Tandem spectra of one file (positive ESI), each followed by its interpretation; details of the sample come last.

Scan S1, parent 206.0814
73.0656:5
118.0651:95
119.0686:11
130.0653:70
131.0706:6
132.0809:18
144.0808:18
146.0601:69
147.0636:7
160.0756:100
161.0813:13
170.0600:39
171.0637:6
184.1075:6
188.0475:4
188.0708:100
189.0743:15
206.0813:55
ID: Neutral formula C11H11NO3 ([M+H]+); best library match Indolelactic acid, SMILES O=C(O)C(O)Cc1c[nH]c2ccccc12. Class: Indoles and derivatives. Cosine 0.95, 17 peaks. tR 151 s.
Peak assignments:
  118.0651 C8H8N+ (C3H4O3 lost)
  130.0653 C9H8N+ indolylmethyl (quinolinium)
  132.0809 C9H10N+ (C2H2O3 lost)
  144.0808 C10H10N+ (CH2O3 lost)
  146.0601 C9H8NO+ (C2H4O2 lost)
  160.0756 C10H10NO+ (CH2O2 lost)
  170.0600 C11H8NO+ (2 H2O lost)
  188.0708 C11H10NO2+ (H2O lost)
  206.0813 C11H12NO3+ (precursor)

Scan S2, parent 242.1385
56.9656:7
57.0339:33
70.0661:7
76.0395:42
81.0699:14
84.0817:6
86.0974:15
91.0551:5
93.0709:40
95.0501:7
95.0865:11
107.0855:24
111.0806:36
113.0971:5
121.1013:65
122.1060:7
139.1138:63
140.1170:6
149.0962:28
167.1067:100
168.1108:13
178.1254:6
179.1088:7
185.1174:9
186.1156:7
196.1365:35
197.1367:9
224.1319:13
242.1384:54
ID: Ion formula C12H20NO4+; adduct and structure open. Likely class: Carboxylic acids and derivatives. Estimated probability 1.00. tR 151 s.
Peak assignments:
  57.0339 C3H5O+ (C9H15NO3 lost)
  70.0661 C4H8N+ (C8H12O4 lost)
  76.0395 C2H6NO2+ (C10H14O2 lost)
  81.0699 C6H9+ (C6H11NO4 lost)
  84.0817 C5H10N+ (C7H10O4 lost)
  86.0974 C5H12N+ (C7H8O4 lost)
  91.0551 C7H7+ (C5H13NO4 lost)
  93.0709 C7H9+ (C5H11NO4 lost)
  95.0501 C6H7O+ (C6H13NO3 lost)
  95.0865 C7H11+ (C5H9NO4 lost)
  107.0855 C8H11+ (C4H9NO4 lost)
  111.0806 C7H11O+ (C5H9NO3 lost)
  113.0971 C7H13O+ (C5H7NO3 lost)
  121.1013 C9H13+ (C3H7NO4 lost)
  149.0962 C10H13O+ (C2H7NO3 lost)
  167.1067 C10H15O2+ (C2H5NO2 lost)
  185.1174 C10H17O3+ (C2H3NO lost)
  242.1384 C12H20NO4+ (precursor)

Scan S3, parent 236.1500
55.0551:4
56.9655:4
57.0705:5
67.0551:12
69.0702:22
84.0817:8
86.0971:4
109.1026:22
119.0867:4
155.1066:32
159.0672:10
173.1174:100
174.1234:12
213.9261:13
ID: Likely formula C10H18O5 ([M+NH4]+, ion C10H22NO5+). Estimated probability 0.97. tR 154 s.
Peak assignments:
  55.0551 C4H7+ (C6H15NO5 lost)
  57.0705 C4H9+ (C6H13NO5 lost)
  67.0551 C5H7+ (C5H15NO5 lost)
  69.0702 C5H9+ (C5H13NO5 lost)
  119.0867 C9H11+ (CH11NO5 lost)
  155.1066 C9H15O2+ (CH7NO3 lost)
  173.1174 C9H17O3+ (CH5NO2 lost)
Candidates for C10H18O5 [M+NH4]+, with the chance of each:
  0.24 2-Hydroxydecanedioic acid, O=C(O)CCCCCCCC(O)C(=O)O
  0.76 not listed

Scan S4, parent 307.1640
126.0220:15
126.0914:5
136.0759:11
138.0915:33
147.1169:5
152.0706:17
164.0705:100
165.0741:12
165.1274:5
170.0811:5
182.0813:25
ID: Ion formula C16H23N2O4+; adduct and structure open. Estimated probability 0.99. tR 154 s.
Peak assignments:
  126.0914 C7H12NO+ (C9H11NO3 lost)
  136.0759 C8H10NO+ (C8H13NO3 lost)
  138.0915 C8H12NO+ (C8H11NO3 lost)
  147.1169 C11H15+ (C5H8N2O4 lost)
  152.0706 C8H10NO2+ (C8H13NO2 lost)
  164.0705 C9H10NO2+ (C7H13NO2 lost)
  165.1274 C11H17O+ (C5H6N2O3 lost)
  170.0811 C8H12NO3+ (C8H11NO lost)
  182.0813 C9H12NO3+ (C7H11NO lost)

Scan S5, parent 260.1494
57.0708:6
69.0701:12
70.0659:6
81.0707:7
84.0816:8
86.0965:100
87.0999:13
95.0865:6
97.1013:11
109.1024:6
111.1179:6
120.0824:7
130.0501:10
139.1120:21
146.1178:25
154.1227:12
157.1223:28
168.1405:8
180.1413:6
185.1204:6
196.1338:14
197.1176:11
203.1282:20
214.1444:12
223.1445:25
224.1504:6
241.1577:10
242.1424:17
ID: Likely formula C12H21NO5 ([M+H]+, ion C12H22NO5+). Likely class: Carboxylic acids and derivatives. Estimated probability 0.97. tR 158 s.
Peak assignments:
  57.0708 C4H9+
  69.0701 C5H9+ (C7H13NO5 lost)
  70.0659 C4H8N+ (C8H14O5 lost)
  81.0707 C6H9+ (C6H13NO5 lost)
  84.0816 C5H10N+ (C7H12O5 lost)
  86.0965 C5H12N+ (C7H10O5 lost)
  95.0865 C7H11+ (C5H11NO5 lost)
  97.1013 C7H13+ (C5H9NO5 lost)
  109.1024 C8H13+ (C4H9NO5 lost)
  111.1179 C8H15+ (C4H7NO5 lost)
  130.0501 C5H8NO3+ (C7H14O2 lost)
  139.1120 C9H15O+ (C3H7NO4 lost)
  146.1178 C7H16NO2+ (C5H6O3 lost)
  154.1227 C9H16NO+ (C3H6O4 lost)
  157.1223 C9H17O2+ (C3H5NO3 lost)
  196.1338 C11H18NO2+ (CH2O2 + H2O lost)
  197.1176 C11H17O3+ (CH5NO2 lost)
  203.1282 C10H19O4+ (C2H3NO lost)
  214.1444 C11H20NO3+ (CH2O2 lost)

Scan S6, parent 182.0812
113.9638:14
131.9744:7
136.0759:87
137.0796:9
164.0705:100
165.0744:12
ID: Ion formula C9H12NO3+; adduct and structure open. Estimated probability 0.99. tR 159 s.
Peak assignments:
  136.0759 C8H10NO+ (CH2O2 lost)
  164.0705 C9H10NO2+ (H2O lost)

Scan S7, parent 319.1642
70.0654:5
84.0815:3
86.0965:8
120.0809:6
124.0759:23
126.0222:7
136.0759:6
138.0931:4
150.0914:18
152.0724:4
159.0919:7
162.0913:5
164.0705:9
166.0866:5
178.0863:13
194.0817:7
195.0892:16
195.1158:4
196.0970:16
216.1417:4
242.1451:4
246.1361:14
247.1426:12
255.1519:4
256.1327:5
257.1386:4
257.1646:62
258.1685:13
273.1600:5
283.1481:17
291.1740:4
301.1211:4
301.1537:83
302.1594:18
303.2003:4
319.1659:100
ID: Likely formula C17H22N2O4 ([M+H]+, ion C17H23N2O4+). Estimated probability 0.92. tR 159 s.
Peak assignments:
  70.0654 C4H8N+
  84.0815 C5H10N+
  86.0965 C5H12N+
  120.0809 C8H10N+ (C9H13NO4 lost)
  124.0759 C7H10NO+ (C10H13NO3 lost)
  136.0759 C8H10NO+ (C9H13NO3 lost)
  150.0914 C9H12NO+ (C8H11NO3 lost)
  159.0919 C10H11N2+ (C7H12O4 lost)
  162.0913 C10H12NO+ (C7H11NO3 lost)
  164.0705 C9H10NO2+ (C8H13NO2 lost)
  166.0866 C9H12NO2+ (C8H11NO2 lost)
  178.0863 C10H12NO2+ (C7H11NO2 lost)
  194.0817 C10H12NO3+ (C7H11NO lost)
  195.0892 C10H13NO3+•
  195.1158 C15H15+ (C2H8N2O4 lost)
  196.0970 C10H14NO3+ (C7H9NO lost)
  246.1361 C14H18N2O2+•
  247.1426 C14H19N2O2+ (C3H4O2 lost)
  256.1327 C16H18NO2+ (CH5NO2 lost)
  257.1646 C16H21N2O+ (CH2O3 lost)
  273.1600 C16H21N2O2+ (CH2O2 lost)
  301.1537 C17H21N2O3+ (H2O lost)
  319.1659 C17H23N2O4+ (precursor)

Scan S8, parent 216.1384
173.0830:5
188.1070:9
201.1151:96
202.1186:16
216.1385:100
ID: Likely formula C14H17NO ([M+H]+, ion C14H18NO+). Estimated probability 0.90. tR 161 s.
Peak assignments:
  188.1070 C12H14NO+ (C2H4 lost)
  201.1151 C13H15NO+•
  216.1385 C14H18NO+ (precursor)
Candidates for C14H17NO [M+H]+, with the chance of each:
  0.06 6-methoxy-4a-methyl-1,2,3,4-tetrahydrocarbazole, COc1ccc2c(c1)C1(C)CCCCC1=N2
  0.05 7-methoxy-9-methyl-1,2,3,4-tetrahydrocarbazole, COc1ccc2c3c(n(C)c2c1)CCCC3
  0.05 8-methoxy-5-methyl-2,3,4,9-tetrahydro-1H-carbazole, COc1ccc(C)c2c3c([nH]c12)CCCC3
  0.04 COc1cc2c3c(c1)c(C)c(C)n3CCC2
  0.04 8-methoxy-9-methyl-1,2,3,4-tetrahydrocarbazole, COc1cccc2c3c(n(C)c12)CCCC3
  0.76 not listed

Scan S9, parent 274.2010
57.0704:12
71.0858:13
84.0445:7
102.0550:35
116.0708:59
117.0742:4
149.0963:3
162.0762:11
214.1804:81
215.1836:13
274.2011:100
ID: Likely formula C14H27NO4 ([M+H]+, ion C14H28NO4+). Likely class: Carboxylic acids and derivatives. Estimated probability 0.89. tR 166 s.
Peak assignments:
  57.0704 C4H9+
  71.0858 C5H11+
  84.0445 C4H6NO+ (C10H22O3 lost)
  102.0550 C4H8NO2+ (C10H20O2 lost)
  116.0708 C5H10NO2+ (C9H18O2 lost)
  149.0963 C10H13O+ (C4H15NO3 lost)
  162.0762 C6H12NO4+ (C8H16 lost)
  214.1804 C12H24NO2+ (C2H4O2 lost)
  274.2011 C14H28NO4+ (precursor)

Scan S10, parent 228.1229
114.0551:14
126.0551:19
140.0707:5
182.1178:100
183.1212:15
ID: Likely formula C11H17NO4 ([M+H]+, ion C11H18NO4+). Likely class: Carboxylic acids and derivatives. Estimated probability 0.99. tR 168 s.
Peak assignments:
  114.0551 C5H8NO2+ (C6H10O2 lost)
  126.0551 C6H8NO2+ (C5H10O2 lost)
  140.0707 C7H10NO2+ (C4H8O2 lost)
  182.1178 C10H16NO2+ (CH2O2 lost)
Candidates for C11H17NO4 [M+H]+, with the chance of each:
  0.15 2-(2,6-dioxopiperidin-1-yl)-4-methylpentanoic acid, CC(C)CC(C(=O)O)N1C(=O)CCCC1=O
  0.14 2-(2,6-dioxopiperidin-1-yl)-3-methylpentanoic acid, CCC(C)C(C(=O)O)N1C(=O)CCCC1=O
  0.08 2-(2,6-dioxopiperidin-1-yl)hexanoic acid, CCCCC(C(=O)O)N1C(=O)CCCC1=O
  0.63 not listed

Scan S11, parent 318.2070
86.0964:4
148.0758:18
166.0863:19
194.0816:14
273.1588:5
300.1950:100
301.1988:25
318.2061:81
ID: Ion formula C19H28NO3+; adduct and structure open. Estimated probability 1.00. tR 168 s.
Peak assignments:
  86.0964 C5H12N+
  148.0758 C9H10NO+ (C10H18O2 lost)
  166.0863 C9H12NO2+ (C10H16O lost)
  194.0816 C10H12NO3+ (C9H16 lost)
  300.1950 C19H26NO2+ (H2O lost)
  318.2061 C19H28NO3+ (precursor)

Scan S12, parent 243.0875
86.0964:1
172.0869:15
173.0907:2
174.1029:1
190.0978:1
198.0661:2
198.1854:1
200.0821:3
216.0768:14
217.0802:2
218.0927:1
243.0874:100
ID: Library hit: lumichrome; C12H10N4O2; [M+H]+; Cc1cc2nc3[nH]c(=O)[nH]c(=O)c3nc2cc1C. (Organoheterocyclic compounds / Pteridines and derivatives). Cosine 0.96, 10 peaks. tR 169 s.
Peak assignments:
  172.0869 C10H10N3+ (C2HNO2 lost)
  198.0661 C11H8N3O+ (CH3NO lost)
  200.0821 C11H10N3O+ (HNCO lost)
  216.0768 C11H10N3O2+ (HCN lost)
  243.0874 C12H11N4O2+ (precursor)

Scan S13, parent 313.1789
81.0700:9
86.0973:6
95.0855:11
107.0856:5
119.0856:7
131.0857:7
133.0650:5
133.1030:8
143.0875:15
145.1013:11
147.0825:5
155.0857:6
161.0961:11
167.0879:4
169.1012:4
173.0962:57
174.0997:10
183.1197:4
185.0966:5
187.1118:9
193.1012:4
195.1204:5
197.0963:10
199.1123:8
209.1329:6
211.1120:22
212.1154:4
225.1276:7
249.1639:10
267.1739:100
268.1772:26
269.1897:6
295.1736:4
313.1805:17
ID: Ion formula C20H25O3+; adduct and structure open. Estimated probability 1.00. tR 169 s.
Peak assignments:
  81.0700 C6H9+
  95.0855 C7H11+
  107.0856 C8H11+
  119.0856 C9H11+ (C11H14O3 lost)
  131.0857 C10H11+ (C10H14O3 lost)
  133.0650 C9H9O+ (C11H16O2 lost)
  145.1013 C11H13+ (C9H12O3 lost)
  155.0857 C12H11+ (C8H14O3 lost)
  161.0961 C11H13O+ (C9H12O2 lost)
  169.1012 C13H13+ (C7H12O3 lost)
  173.0962 C12H13O+ (C8H12O2 lost)
  185.0966 C13H13O+ (C7H12O2 lost)
  187.1118 C13H15O+ (C7H10O2 lost)
  193.1012 C15H13+ (C5H12O3 lost)
  197.0963 C14H13O+ (C6H12O2 lost)
  199.1123 C14H15O+ (C6H10O2 lost)
  209.1329 C16H17+ (C4H8O3 lost)
  211.1120 C15H15O+ (C5H10O2 lost)
  225.1276 C16H17O+ (C4H8O2 lost)
  249.1639 C19H21+ (CH2O2 + H2O lost)
  267.1739 C19H23O+ (CH2O2 lost)
  269.1897 C19H25O+ (CO2 lost)
  313.1805 C20H25O3+ (precursor)

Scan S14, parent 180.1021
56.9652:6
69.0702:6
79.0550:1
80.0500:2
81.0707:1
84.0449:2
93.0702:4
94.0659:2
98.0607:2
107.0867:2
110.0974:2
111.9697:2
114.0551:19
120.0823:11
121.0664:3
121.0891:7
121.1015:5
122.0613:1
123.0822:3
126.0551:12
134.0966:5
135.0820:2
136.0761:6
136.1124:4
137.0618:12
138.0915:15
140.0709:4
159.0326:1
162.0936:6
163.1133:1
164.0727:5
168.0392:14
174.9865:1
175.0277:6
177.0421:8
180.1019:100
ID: Ion formula C10H14NO2+; adduct and structure open. Estimated probability 0.95. tR 170 s.
Peak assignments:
  69.0702 C5H9+ (C5H5NO2 lost)
  79.0550 C6H7+ (C4H7NO2 lost)
  80.0500 C5H6N+ (C5H8O2 lost)
  81.0707 C6H9+ (C4H5NO2 lost)
  84.0449 C4H6NO+ (C6H8O lost)
  93.0702 C7H9+ (C3H5NO2 lost)
  94.0659 C6H8N+ (C4H6O2 lost)
  98.0607 C5H8NO+ (C5H6O lost)
  107.0867 C8H11+ (C2H3NO2 lost)
  110.0974 C7H12N+ (C3H2O2 lost)
  114.0551 C5H8NO2+ (C5H6 lost)
  121.0891 C8H11N+•
  121.1015 C9H13+ (CHNO2 lost)
  122.0613 C7H8NO+ (C3H6O lost)
  126.0551 C6H8NO2+ (C4H6 lost)
  134.0966 C9H12N+ (CH2O2 lost)
  136.0761 C8H10NO+ (C2H4O lost)
  136.1124 C9H14N+ (CO2 lost)
  138.0915 C8H12NO+ (C2H2O lost)
  140.0709 C7H10NO2+ (C3H4 lost)
  180.1019 C10H14NO2+ (precursor)

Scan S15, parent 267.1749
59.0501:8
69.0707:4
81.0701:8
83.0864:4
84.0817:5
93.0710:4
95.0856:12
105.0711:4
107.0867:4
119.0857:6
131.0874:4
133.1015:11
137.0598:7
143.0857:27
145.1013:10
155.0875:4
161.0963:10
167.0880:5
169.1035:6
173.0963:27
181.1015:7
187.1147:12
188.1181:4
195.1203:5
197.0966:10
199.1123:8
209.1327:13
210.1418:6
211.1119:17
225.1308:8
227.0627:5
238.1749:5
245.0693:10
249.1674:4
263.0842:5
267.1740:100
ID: The ion is best explained as C19H23O+. Possibly an in-source product of S13. tR 170 s.
Peak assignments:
  59.0501 C3H7O+
  69.0707 C5H9+ (C14H14O lost)
  81.0701 C6H9+ (C13H14O lost)
  83.0864 C6H11+ (C13H12O lost)
  93.0710 C7H9+ (C12H14O lost)
  95.0856 C7H11+ (C12H12O lost)
  105.0711 C8H9+ (C11H14O lost)
  107.0867 C8H11+ (C11H12O lost)
  119.0857 C9H11+ (C10H12O lost)
  133.1015 C10H13+ (C9H10O lost)
  143.0857 C11H11+ (C8H12O lost)
  145.1013 C11H13+ (C8H10O lost)
  161.0963 C11H13O+ (C8H10 lost)
  173.0963 C12H13O+ (C7H10 lost)
  181.1015 C14H13+ (C5H10O lost)
  197.0966 C14H13O+ (C5H10 lost)
  199.1123 C14H15O+ (C5H8 lost)
  209.1327 C16H17+ (C3H6O lost)
  210.1418 C16H18+•
  211.1119 C15H15O+ (C4H8 lost)
  267.1740 C19H23O+ (precursor)

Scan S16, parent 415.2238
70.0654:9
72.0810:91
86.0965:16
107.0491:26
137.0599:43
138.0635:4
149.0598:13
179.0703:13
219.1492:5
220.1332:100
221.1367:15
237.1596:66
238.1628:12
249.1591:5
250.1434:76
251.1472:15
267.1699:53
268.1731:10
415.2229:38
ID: Likely formula C23H30N2O5 ([M+H]+, ion C23H31N2O5+). Likely class: Phenols. Estimated probability 1.00. tR 171 s.
Peak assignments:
  70.0654 C4H8N+
  72.0810 C4H10N+
  86.0965 C5H12N+
  107.0491 C7H7O+
  137.0599 C8H9O2+
  149.0598 C9H9O2+
  179.0703 C10H11O3+
  219.1492 C13H19N2O+ (C10H12O4 lost)
  220.1332 C13H18NO2+ (C10H13NO3 lost)
  237.1596 C13H21N2O2+ (C10H10O3 lost)
  249.1591 C14H21N2O2+ (C9H10O3 lost)
  250.1434 C14H20NO3+ (C9H11NO2 lost)
  267.1699 C14H23N2O3+ (C9H8O2 lost)
  415.2229 C23H31N2O5+ (precursor)
Candidates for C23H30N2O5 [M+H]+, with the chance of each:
  0.21 COc1cc(CCC(=O)NCCCCNC(=O)CCc2ccc(O)cc2)ccc1O (in silico)
  0.79 not listed

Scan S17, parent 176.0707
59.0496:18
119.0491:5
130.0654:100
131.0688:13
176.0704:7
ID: Likely formula C10H9NO2 ([M+H]+, ion C10H10NO2+). Likely class: Indoles and derivatives. Estimated probability 0.99. tR 171 s.
Peak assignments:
  119.0491 C8H7O+ (C2H3NO lost)
  130.0654 C9H8N+ (CH2O2 lost)
  176.0704 C10H10NO2+ (precursor)
Candidates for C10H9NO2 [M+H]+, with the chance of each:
  0.38 Indole-3-acetic acid, O=C(O)Cc1c[nH]c2ccccc12
  0.62 not listed

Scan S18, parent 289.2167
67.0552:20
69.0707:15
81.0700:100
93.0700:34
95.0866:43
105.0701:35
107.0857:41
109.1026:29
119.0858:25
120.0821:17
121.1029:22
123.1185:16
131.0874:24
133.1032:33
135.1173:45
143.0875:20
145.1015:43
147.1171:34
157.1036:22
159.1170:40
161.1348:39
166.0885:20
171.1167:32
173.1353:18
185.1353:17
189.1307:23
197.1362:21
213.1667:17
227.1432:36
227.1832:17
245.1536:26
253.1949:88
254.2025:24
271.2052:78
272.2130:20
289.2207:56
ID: [M+H]+ of C19H28O2. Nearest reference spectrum Dehydroepiandrosterone, C1CC2(C)C(=CCC3C4CCC(=O)C4(C)CCC32)CC1O; the fit is partial, so an isomer is as likely. Alternative with the same formula: androstanedione (CC12CCC3C(CCC4CC(=O)CCC43C)C1CCC2=O). Belongs to Lipids and lipid-like molecules > Steroids and steroid derivatives. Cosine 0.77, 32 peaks. tR 172 s.
Peak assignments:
  67.0552 C5H7+
  69.0707 C5H9+
  81.0700 C6H9+
  93.0700 C7H9+ (C12H20O2 lost)
  95.0866 C7H11+ (C12H18O2 lost)
  105.0701 C8H9+ (C11H20O2 lost)
  107.0857 C8H11+ (C11H18O2 lost)
  119.0858 C9H11+ (C10H18O2 lost)
  135.1173 C10H15+ (C9H14O2 lost)
  145.1015 C11H13+ (C8H16O2 lost)
  147.1171 C11H15+ (C8H14O2 lost)
  159.1170 C12H15+ (C7H14O2 lost)
  171.1167 C13H15+ (C6H14O2 lost)
  253.1949 C19H25+ (2 H2O lost)
  271.2052 C19H27O+ (H2O lost)

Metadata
Sample origin: Mus musculus
Mass spectrometer: Q-Exactive
Preparation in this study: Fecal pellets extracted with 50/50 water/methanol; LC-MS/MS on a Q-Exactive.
Treatment: room air control
Latitude and longitude as deposited: 32.84 N, 117.26 W
Dose: 8 weeks
Cage: 3
Extract: 50/50 water/methanol
Material: feces
Time: collection 17
Medium: high-fat diet
Genotype: LDLR knockout
Setting: On counter
Dataset: Mouse Fecal Metabolites
Repository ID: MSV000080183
